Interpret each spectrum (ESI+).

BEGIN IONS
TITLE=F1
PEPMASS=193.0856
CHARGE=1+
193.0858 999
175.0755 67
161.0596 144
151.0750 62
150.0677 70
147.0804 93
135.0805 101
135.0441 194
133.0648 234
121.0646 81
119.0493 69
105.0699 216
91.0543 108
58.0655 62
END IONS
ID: Composition C11H13O3+; not identified further. Retention time: 130 s.
Assigned peaks: 91.0543 C7H7+ | 105.0699 C8H9+ (C3H4O3 lost) | 119.0493 C8H7O+ (C3H6O2 lost) | 121.0646 C8H9O+ (C3H4O2 lost) | 133.0648 C9H9O+ (C2H4O2 lost) | 135.0441 C8H7O2+ (C3H6O lost) | 135.0805 C9H11O+ (C2H2O2 lost) | 147.0804 C10H11O+ (CH2O2 lost) | 150.0677 C9H10O2+• | 151.0750 C9H11O2+ (C2H2O lost) | 161.0596 C10H9O2+ (CH4O lost) | 175.0755 C11H11O2+ (H2O lost) | 193.0858 C11H13O3+ precursor

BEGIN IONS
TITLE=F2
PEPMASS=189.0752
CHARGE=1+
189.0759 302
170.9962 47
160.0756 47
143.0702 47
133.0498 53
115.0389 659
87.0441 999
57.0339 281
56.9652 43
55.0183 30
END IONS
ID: Composition C8H13O5+; not identified further. Retention time: 29 s.
Assigned peaks: 57.0339 C3H5O+ | 87.0441 C4H7O2+ | 115.0389 C5H7O3+ (C3H6O2 lost) | 133.0498 C5H9O4+ (C3H4O lost) | 143.0702 C7H11O3+ (CH2O2 lost) | 189.0759 C8H13O5+ precursor

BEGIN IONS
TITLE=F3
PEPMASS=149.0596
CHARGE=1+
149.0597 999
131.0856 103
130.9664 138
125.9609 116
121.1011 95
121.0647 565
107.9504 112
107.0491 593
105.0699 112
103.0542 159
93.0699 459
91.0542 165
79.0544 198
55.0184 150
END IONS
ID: Composition C9H9O2+; not identified further. Retention time: 132 s.
Assigned peaks: 55.0184 C3H3O+ (C6H6O lost) | 79.0544 C6H7+ (C3H2O2 lost) | 91.0542 C7H7+ (C2H2O2 lost) | 93.0699 C7H9+ (C2O2 lost) | 103.0542 C8H7+ (CH2O2 lost) | 105.0699 C8H9+ (CO2 lost) | 107.0491 C7H7O+ (C2H2O lost) | 121.0647 C8H9O+ (CO lost) | 149.0597 C9H9O2+ precursor

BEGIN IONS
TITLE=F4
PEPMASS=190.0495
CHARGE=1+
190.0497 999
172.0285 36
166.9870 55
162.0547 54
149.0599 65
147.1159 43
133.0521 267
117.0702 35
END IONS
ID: C10H8NO3+; most likely C10H7NO3 as [M+H]+. No structure assigned. Retention time: 65 s.
Candidates for C10H7NO3 [M+H]+, with the chance of each: Kynurenic acid, O=C(O)c1cc(=O)c2ccccc2[nH]1, p=35% | O=Cc1c2[nH]c3cccc(c13)OCO2, p=5% | none of these, p=60%
Assigned peaks: 133.0521 C8H7NO+• | 162.0547 C9H8NO2+ (CO lost) | 190.0497 C10H8NO3+ precursor

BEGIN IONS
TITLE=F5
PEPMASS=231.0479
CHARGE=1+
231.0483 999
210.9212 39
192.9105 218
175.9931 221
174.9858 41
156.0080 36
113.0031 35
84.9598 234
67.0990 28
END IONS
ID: Unassigned. Retention time: 62 s.

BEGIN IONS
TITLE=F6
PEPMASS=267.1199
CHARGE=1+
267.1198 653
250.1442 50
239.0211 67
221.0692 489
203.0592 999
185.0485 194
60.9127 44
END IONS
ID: No annotation. Retention time: 119 s.

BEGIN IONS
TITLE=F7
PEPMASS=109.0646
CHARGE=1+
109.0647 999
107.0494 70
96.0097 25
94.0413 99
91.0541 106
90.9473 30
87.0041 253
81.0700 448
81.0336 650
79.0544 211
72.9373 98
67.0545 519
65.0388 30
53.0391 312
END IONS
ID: C7H9O+; most likely C7H8O as [M+H]+. No structure assigned. Retention time: 114 s.
Candidates for C7H8O [M+H]+, with the chance of each: 2-Allylfuran, C=CCc1ccco1, p=6% | 3-prop-2-enylfuran, C=CCc1ccoc1, p=4% | none of these, p=90%
Assigned peaks: 53.0391 C4H5+ (C3H4O lost) | 65.0388 C5H5+ (C2H4O lost) | 67.0545 C5H7+ (C2H2O lost) | 79.0544 C6H7+ (CH2O lost) | 81.0336 C5H5O+ (C2H4 lost) | 81.0700 C6H9+ (CO lost) | 91.0541 C7H7+ (H2O lost) | 94.0413 C6H6O+• | 109.0647 C7H9O+ precursor

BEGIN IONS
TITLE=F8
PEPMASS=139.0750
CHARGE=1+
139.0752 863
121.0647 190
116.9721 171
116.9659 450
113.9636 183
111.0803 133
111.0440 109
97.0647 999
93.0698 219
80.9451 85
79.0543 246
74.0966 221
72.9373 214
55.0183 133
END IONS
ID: Composition C8H11O2+; not identified further. Retention time: 55 s.
Assigned peaks: 55.0183 C3H3O+ (C5H8O lost) | 79.0543 C6H7+ (C2H4O2 lost) | 93.0698 C7H9+ (CH2O2 lost) | 97.0647 C6H9O+ (C2H2O lost) | 111.0440 C6H7O2+ (C2H4 lost) | 111.0803 C7H11O+ (CO lost) | 121.0647 C8H9O+ (H2O lost) | 139.0752 C8H11O2+ precursor

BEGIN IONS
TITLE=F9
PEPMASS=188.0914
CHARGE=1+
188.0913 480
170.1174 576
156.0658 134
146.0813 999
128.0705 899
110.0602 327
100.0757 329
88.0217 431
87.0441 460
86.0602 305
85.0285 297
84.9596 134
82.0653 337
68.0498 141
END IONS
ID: Composition C8H14NO4+; not identified further. Retention time: 36 s.
Assigned peaks: 68.0498 C4H6N+ | 82.0653 C5H8N+ | 85.0285 C4H5O2+ | 86.0602 C4H8NO+ | 87.0441 C4H7O2+ | 100.0757 C5H10NO+ (C3H4O3 lost) | 110.0602 C6H8NO+ (C2H6O3 lost) | 128.0705 C6H10NO2+ (C2H4O2 lost) | 146.0813 C6H12NO3+ (C2H2O lost) | 156.0658 C7H10NO3+ (CH4O lost) | 188.0913 C8H14NO4+ precursor

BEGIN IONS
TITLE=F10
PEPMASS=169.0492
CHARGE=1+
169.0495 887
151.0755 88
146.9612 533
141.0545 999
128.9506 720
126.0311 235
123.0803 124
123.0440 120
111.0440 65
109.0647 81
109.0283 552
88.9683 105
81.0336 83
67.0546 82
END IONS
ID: C8H9O4+; most likely C8H8O4 as [M+H]+. No structure assigned. Retention time: 97 s.
Candidates for C8H8O4 [M+H]+, with the chance of each: 2,5-Dimethoxy-1,4-benzoquinone, COC1=CC(=O)C(OC)=CC1=O, p=8% | 2,6-Dimethoxyquinone, COC1=CC(=O)C=C(OC)C1=O, p=7% | 4,5-dimethoxycyclohexa-3,5-diene-1,2-dione, COC1=CC(=O)C(=O)C=C1OC, p=6% | 3,5-dimethoxycyclohexa-3,5-diene-1,2-dione, COC1=CC(=O)C(=O)C(OC)=C1, p=4% | none of these, p=75%
Assigned peaks: 67.0546 C5H7+ | 81.0336 C5H5O+ (C3H4O3 lost) | 109.0283 C6H5O2+ (C2H4O2 lost) | 111.0440 C6H7O2+ (C2H2O2 lost) | 123.0440 C7H7O2+ (CH2O2 lost) | 126.0311 C6H6O3+• | 141.0545 C7H9O3+ (CO lost) | 169.0495 C8H9O4+ precursor

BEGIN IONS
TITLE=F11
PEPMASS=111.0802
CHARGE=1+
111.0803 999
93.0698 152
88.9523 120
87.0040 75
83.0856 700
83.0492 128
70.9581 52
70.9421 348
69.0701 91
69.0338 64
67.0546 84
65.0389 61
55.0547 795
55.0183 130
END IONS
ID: Composition C7H11O+; not identified further. Retention time: 41 s.
Assigned peaks: 55.0183 C3H3O+ (C4H8 lost) | 55.0547 C4H7+ (C3H4O lost) | 65.0389 C5H5+ (C2H6O lost) | 67.0546 C5H7+ (C2H4O lost) | 69.0338 C4H5O+ (C3H6 lost) | 69.0701 C5H9+ (C2H2O lost) | 83.0492 C5H7O+ (C2H4 lost) | 83.0856 C6H11+ (CO lost) | 93.0698 C7H9+ (H2O lost) | 111.0803 C7H11O+ precursor

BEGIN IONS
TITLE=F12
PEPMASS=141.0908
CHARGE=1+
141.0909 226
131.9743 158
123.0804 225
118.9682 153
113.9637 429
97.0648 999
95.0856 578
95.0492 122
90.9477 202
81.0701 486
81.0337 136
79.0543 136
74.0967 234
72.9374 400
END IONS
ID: Composition C8H13O2+; not identified further. Retention time: 129 s.
Assigned peaks: 79.0543 C6H7+ (C2H6O2 lost) | 81.0337 C5H5O+ (C3H8O lost) | 81.0701 C6H9+ (C2H4O2 lost) | 95.0492 C6H7O+ (C2H6O lost) | 95.0856 C7H11+ (CH2O2 lost) | 97.0648 C6H9O+ (C2H4O lost) | 123.0804 C8H11O+ (H2O lost) | 141.0909 C8H13O2+ precursor

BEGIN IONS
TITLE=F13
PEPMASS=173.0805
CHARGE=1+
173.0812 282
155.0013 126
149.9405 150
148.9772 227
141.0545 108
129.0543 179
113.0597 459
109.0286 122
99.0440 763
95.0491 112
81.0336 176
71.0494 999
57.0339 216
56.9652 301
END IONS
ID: Composition C8H13O4+; not identified further. Retention time: 29 s.
Assigned peaks: 57.0339 C3H5O+ | 71.0494 C4H7O+ | 81.0336 C5H5O+ (C3H8O3 lost) | 95.0491 C6H7O+ (C2H6O3 lost) | 99.0440 C5H7O2+ (C3H6O2 lost) | 109.0286 C6H5O2+ (C2H8O2 lost) | 113.0597 C6H9O2+ (C2H4O2 lost) | 129.0543 C6H9O3+ (C2H4O lost) | 141.0545 C7H9O3+ (CH4O lost) | 173.0812 C8H13O4+ precursor

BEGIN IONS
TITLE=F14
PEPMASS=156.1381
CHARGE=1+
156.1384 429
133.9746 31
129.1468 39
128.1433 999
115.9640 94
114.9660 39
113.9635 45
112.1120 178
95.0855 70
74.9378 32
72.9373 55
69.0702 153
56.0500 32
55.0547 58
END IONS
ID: Composition C9H18NO+; not identified further. Retention time: 131 s.
Assigned peaks: 55.0547 C4H7+ | 69.0702 C5H9+ (C4H9NO lost) | 95.0855 C7H11+ (C2H7NO lost) | 112.1120 C7H14N+ (C2H4O lost) | 128.1433 C8H18N+ (CO lost) | 156.1384 C9H18NO+ precursor

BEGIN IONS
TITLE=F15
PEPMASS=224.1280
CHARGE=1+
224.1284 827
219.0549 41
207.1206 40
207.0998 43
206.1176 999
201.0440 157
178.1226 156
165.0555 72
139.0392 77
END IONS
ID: Composition C12H18NO3+; not identified further. Retention time: 128 s.
Assigned peaks: 139.0392 C7H7O3+ (C5H11N lost) | 165.0555 C9H9O3+ (C3H9N lost) | 178.1226 C11H16NO+ (CH2O2 lost) | 206.1176 C12H16NO2+ (H2O lost) | 224.1284 C12H18NO3+ precursor

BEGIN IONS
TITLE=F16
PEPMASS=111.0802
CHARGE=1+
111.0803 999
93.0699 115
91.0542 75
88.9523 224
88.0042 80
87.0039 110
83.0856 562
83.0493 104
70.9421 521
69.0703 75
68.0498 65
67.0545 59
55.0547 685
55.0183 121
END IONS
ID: Composition C7H11O+; not identified further. Retention time: 105 s.
Assigned peaks: 55.0183 C3H3O+ (C4H8 lost) | 55.0547 C4H7+ (C3H4O lost) | 67.0545 C5H7+ (C2H4O lost) | 69.0703 C5H9+ (C2H2O lost) | 83.0493 C5H7O+ (C2H4 lost) | 83.0856 C6H11+ (CO lost) | 93.0699 C7H9+ (H2O lost) | 111.0803 C7H11O+ precursor

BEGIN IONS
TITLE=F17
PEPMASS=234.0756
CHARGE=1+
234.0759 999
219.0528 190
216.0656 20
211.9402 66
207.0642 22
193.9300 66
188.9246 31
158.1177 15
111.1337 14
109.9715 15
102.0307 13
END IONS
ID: C12H12NO4+; most likely C12H11NO4 as [M+H]+. No structure assigned. Retention time: 30 s.
Candidates for C12H11NO4 [M+H]+, with the chance of each: Casimiroin, COc1cc(=O)n(C)c2c3c(ccc12)OCO3, p=30% | none of these, p=70%
Assigned peaks: 207.0642 C11H11O4+ (HCN lost) | 216.0656 C12H10NO3+ (H2O lost) | 219.0528 C11H9NO4+• | 234.0759 C12H12NO4+ precursor

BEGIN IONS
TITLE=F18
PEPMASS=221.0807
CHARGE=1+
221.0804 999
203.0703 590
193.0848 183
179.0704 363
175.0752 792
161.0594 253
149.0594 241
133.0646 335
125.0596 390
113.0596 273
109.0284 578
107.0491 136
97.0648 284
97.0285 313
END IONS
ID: Composition C12H13O4+; not identified further. Retention time: 133 s.
Assigned peaks: 97.0285 C5H5O2+ | 97.0648 C6H9O+ | 107.0491 C7H7O+ | 109.0284 C6H5O2+ | 113.0596 C6H9O2+ | 125.0596 C7H9O2+ (C5H4O2 lost) | 133.0646 C9H9O+ (C3H4O3 lost) | 149.0594 C9H9O2+ (C3H4O2 lost) | 161.0594 C10H9O2+ (C2H4O2 lost) | 175.0752 C11H11O2+ (CH2O2 lost) | 179.0704 C10H11O3+ (C2H2O lost) | 203.0703 C12H11O3+ (H2O lost) | 221.0804 C12H13O4+ precursor

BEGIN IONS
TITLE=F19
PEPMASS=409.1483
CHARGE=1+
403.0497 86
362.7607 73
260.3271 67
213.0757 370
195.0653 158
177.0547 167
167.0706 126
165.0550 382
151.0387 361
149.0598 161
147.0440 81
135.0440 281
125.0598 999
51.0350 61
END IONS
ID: C20H25O9+; most likely C20H24O9 as [M+H]+. No structure assigned. Retention time: 118 s.
Candidates for C20H24O9 [M+H]+, with the chance of each: COc1cc(C(=O)C(CO)Oc2ccc(C(O)C(O)CO)cc2OC)ccc1O (in silico), p=8% | COc1cc(C(O)C(CO)Oc2c(OC)cc(C(=O)CO)cc2OC)ccc1O, p=3% | none of these, p=89%
Assigned peaks: 125.0598 C7H9O2+ | 135.0440 C8H7O2+ | 147.0440 C9H7O2+ | 149.0598 C9H9O2+ | 151.0387 C8H7O3+ | 165.0550 C9H9O3+ | 167.0706 C9H11O3+ | 177.0547 C10H9O3+ | 195.0653 C10H11O4+ | 213.0757 C10H13O5+

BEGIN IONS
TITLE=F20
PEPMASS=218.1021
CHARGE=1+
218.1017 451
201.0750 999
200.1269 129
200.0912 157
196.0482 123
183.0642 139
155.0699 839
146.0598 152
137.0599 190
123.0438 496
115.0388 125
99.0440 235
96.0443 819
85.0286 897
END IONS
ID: Composition C9H16NO5+; not identified further. Retention time: 28 s.
Assigned peaks: 85.0286 C4H5O2+ | 96.0443 C5H6NO+ | 99.0440 C5H7O2+ | 115.0388 C5H7O3+ | 123.0438 C7H7O2+ (C2H9NO3 lost) | 137.0599 C8H9O2+ (CH7NO3 lost) | 146.0598 C9H8NO+ (H8O4 lost) | 155.0699 C8H11O3+ (CH5NO2 lost) | 183.0642 C9H11O4+ (H2O + NH3 lost) | 200.0912 C9H14NO4+ (H2O lost) | 201.0750 C9H13O5+ (NH3 lost) | 218.1017 C9H16NO5+ precursor

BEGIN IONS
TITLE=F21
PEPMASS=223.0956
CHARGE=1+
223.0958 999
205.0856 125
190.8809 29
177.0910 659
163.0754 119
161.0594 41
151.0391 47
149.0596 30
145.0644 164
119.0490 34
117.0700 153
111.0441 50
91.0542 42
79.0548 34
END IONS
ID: C12H15O4+; most likely C12H14O4 as [M+H]+. No structure assigned. Retention time: 79 s.
Assigned peaks: 79.0548 C6H7+ | 91.0542 C7H7+ | 111.0441 C6H7O2+ | 117.0700 C9H9+ | 119.0490 C8H7O+ | 145.0644 C10H9O+ (C2H6O3 lost) | 149.0596 C9H9O2+ (C3H6O2 lost) | 151.0391 C8H7O3+ (C4H8O lost) | 161.0594 C10H9O2+ (C2H6O2 lost) | 163.0754 C10H11O2+ (C2H4O2 lost) | 177.0910 C11H13O2+ (CH2O2 lost) | 205.0856 C12H13O3+ (H2O lost) | 223.0958 C12H15O4+ precursor

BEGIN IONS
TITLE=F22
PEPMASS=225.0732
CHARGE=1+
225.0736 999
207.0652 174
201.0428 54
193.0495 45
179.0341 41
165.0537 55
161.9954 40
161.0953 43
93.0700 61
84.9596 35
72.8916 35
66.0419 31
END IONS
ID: No annotation. Retention time: 110 s.

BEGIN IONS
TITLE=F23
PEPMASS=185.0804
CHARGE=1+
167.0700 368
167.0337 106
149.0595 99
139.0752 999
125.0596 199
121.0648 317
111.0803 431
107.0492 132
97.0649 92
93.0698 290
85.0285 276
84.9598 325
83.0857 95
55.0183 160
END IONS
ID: C9H13O4+; most likely C9H12O4 as [M+H]+. No structure assigned. Retention time: 39 s.
Assigned peaks: 55.0183 C3H3O+ | 83.0857 C6H11+ | 85.0285 C4H5O2+ | 93.0698 C7H9+ (C2H4O4 lost) | 97.0649 C6H9O+ (C3H4O3 lost) | 107.0492 C7H7O+ (C2H6O3 lost) | 111.0803 C7H11O+ (C2H2O3 lost) | 121.0648 C8H9O+ (CH2O2 + H2O lost) | 125.0596 C7H9O2+ (C2H4O2 lost) | 139.0752 C8H11O2+ (CH2O2 lost) | 149.0595 C9H9O2+ (2 H2O lost) | 167.0700 C9H11O3+ (H2O lost)

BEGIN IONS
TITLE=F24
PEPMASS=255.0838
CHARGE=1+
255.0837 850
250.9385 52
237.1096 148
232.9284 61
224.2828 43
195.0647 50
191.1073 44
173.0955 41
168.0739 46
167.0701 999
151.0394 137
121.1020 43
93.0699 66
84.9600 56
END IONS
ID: Not annotated. Retention time: 137 s.

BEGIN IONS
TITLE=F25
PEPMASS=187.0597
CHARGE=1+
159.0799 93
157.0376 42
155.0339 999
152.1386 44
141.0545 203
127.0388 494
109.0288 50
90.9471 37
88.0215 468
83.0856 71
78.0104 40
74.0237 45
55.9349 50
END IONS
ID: C8H11O5+; most likely C8H10O5 as [M+H]+. No structure assigned. Retention time: 97 s.
Candidates for C8H10O5 [M+H]+, with the chance of each: dimethyl (2Z,4E)-2-hydroxyhexa-2,4-dienedioate, COC(=O)C=CC=C(O)C(=O)OC, p=7% | 4R-Talactone B, COC(=O)CC1=C(O)C(=O)OC1C, p=3% | none of these, p=90%
Assigned peaks: 109.0288 C6H5O2+ (C2H6O3 lost) | 127.0388 C6H7O3+ (C2H4O2 lost) | 141.0545 C7H9O3+ (CH2O2 lost) | 155.0339 C7H7O4+ (CH4O lost)

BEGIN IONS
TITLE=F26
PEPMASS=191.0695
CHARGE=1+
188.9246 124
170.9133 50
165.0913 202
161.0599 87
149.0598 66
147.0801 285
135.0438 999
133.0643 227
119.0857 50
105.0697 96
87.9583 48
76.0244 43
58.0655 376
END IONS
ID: Composition C11H11O3+; not identified further. Retention time: 81 s.
Assigned peaks: 105.0697 C8H9+ (C3H2O3 lost) | 119.0857 C9H11+ (C2O3 lost) | 133.0643 C9H9O+ (C2H2O2 lost) | 135.0438 C8H7O2+ (C3H4O lost) | 147.0801 C10H11O+ (CO2 lost) | 149.0598 C9H9O2+ (C2H2O lost) | 161.0599 C10H9O2+ (CH2O lost)

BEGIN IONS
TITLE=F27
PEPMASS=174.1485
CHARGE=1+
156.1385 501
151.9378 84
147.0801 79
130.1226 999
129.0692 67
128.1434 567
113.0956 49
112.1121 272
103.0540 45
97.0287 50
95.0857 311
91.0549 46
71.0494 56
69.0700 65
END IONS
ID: C9H20NO2+; most likely C9H19NO2 as [M+H]+. No structure assigned. Retention time: 53 s.
Assigned peaks: 69.0700 C5H9+ | 71.0494 C4H7O+ | 91.0549 C7H7+ (C2H13NO2 lost) | 95.0857 C7H11+ (C2H9NO2 lost) | 112.1121 C7H14N+ (C2H6O2 lost) | 113.0956 C7H13O+ (C2H7NO lost) | 128.1434 C8H18N+ (CH2O2 lost) | 130.1226 C7H16NO+ (C2H4O lost) | 156.1385 C9H18NO+ (H2O lost)

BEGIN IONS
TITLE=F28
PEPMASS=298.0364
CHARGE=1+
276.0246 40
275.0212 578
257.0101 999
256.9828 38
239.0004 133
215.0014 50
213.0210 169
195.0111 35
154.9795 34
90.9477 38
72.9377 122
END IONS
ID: Unassigned. Retention time: 41 s.

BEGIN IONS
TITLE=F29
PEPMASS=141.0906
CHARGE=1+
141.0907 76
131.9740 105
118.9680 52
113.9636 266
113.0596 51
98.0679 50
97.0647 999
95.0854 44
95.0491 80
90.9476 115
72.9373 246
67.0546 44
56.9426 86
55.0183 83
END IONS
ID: Composition C8H13O2+; not identified further. Retention time: 37 s.
Candidates for C8H12O2 [M+H]+, with the chance of each: ethenyl hex-2-enoate, C=COC(=O)C=CCCC, p=23% | 6-ethenoxyhex-1-en-3-one, C=COCCCC(=O)C=C, p=7% | CCCC=CC(=O)CC=O (in silico), p=5% | 5-oxooct-6-enal, CC=CC(=O)CCCC=O, p=4% | ethenyl 4-methylpent-2-enoate, C=COC(=O)C=CC(C)C, p=4% | none of these, p=57%
Assigned peaks: 55.0183 C3H3O+ (C5H10O lost) | 67.0546 C5H7+ (C3H6O2 lost) | 95.0491 C6H7O+ (C2H6O lost) | 95.0854 C7H11+ (CH2O2 lost) | 97.0647 C6H9O+ (C2H4O lost) | 113.0596 C6H9O2+ (C2H4 lost) | 141.0907 C8H13O2+ precursor

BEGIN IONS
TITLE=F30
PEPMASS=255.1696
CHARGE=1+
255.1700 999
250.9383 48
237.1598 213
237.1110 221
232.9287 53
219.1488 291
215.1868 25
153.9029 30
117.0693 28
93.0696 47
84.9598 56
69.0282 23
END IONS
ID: Composition C13H23N2O3+; not identified further. Retention time: 131 s.
Assigned peaks: 93.0696 C7H9+ | 117.0693 C9H9+ | 219.1488 C13H19N2O+ (2 H2O lost) | 237.1598 C13H21N2O2+ (H2O lost) | 255.1700 C13H23N2O3+ precursor

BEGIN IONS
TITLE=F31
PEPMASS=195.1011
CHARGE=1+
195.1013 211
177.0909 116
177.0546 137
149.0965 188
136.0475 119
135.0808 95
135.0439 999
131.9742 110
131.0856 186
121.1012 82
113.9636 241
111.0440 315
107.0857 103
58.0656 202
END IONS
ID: Composition C11H15O3+; not identified further. Retention time: 79 s.
Assigned peaks: 107.0857 C8H11+ (C3H4O3 lost) | 111.0440 C6H7O2+ (C5H8O lost) | 121.1012 C9H13+ (C2H2O3 lost) | 131.0856 C10H11+ (CH2O2 + H2O lost) | 135.0439 C8H7O2+ (C3H8O lost) | 135.0808 C9H11O+ (C2H4O2 lost) | 149.0965 C10H13O+ (CH2O2 lost) | 177.0909 C11H13O2+ (H2O lost) | 195.1013 C11H15O3+ precursor

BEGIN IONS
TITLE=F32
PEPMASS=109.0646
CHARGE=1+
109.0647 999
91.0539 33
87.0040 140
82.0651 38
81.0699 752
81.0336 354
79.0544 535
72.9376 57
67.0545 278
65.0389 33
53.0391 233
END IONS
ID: Composition C7H9O+; not identified further. Retention time: 72 s.
Assigned peaks: 53.0391 C4H5+ (C3H4O lost) | 65.0389 C5H5+ (C2H4O lost) | 67.0545 C5H7+ (C2H2O lost) | 79.0544 C6H7+ (CH2O lost) | 81.0336 C5H5O+ (C2H4 lost) | 81.0699 C6H9+ (CO lost) | 91.0539 C7H7+ (H2O lost) | 109.0647 C7H9O+ precursor

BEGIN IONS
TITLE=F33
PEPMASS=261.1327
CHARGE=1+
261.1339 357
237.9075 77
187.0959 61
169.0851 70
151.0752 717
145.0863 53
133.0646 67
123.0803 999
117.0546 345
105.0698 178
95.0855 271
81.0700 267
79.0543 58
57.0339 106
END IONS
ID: Composition C12H21O6+; not identified further. Retention time: 134 s.
Assigned peaks: 57.0339 C3H5O+ | 79.0543 C6H7+ | 81.0700 C6H9+ | 95.0855 C7H11+ | 105.0698 C8H9+ | 117.0546 C5H9O3+ | 123.0803 C8H11O+ | 133.0646 C9H9O+ | 145.0863 C7H13O3+ | 151.0752 C9H11O2+ | 169.0851 C9H13O3+ (C3H8O3 lost) | 187.0959 C9H15O4+ (C3H6O2 lost) | 261.1339 C12H21O6+ precursor

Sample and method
Acquired on: Q Exactive
Preparation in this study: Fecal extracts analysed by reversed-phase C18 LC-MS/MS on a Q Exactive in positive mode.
Run type: medium control
Project: ONR Primary - Rat - fecal
Accession: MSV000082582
